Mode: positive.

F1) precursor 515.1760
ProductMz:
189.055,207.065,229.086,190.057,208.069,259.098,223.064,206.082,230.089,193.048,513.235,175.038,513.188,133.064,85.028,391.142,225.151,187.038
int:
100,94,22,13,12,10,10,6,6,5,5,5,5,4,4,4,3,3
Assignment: Ion formula C23H31O13+; adduct and structure open. Confidence 0.95. Retention time: 1.9 min.
Assigned peaks: m/z 259.098 C15H15O4+; m/z 229.086 C14H13O3+; m/z 207.065 C11H11O4+; m/z 189.055 C11H9O3+; m/z 175.038 C10H7O3+; m/z 85.028 C4H5O2+

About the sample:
Species: Citrus sinensis
Acquired on: maXis 4G
Study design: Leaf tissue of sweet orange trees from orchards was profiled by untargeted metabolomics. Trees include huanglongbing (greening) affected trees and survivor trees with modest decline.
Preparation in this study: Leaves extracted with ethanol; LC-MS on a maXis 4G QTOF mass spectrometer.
Method: maXis 4G LC-MS
Material: leaf
Extract: ethanol
Study: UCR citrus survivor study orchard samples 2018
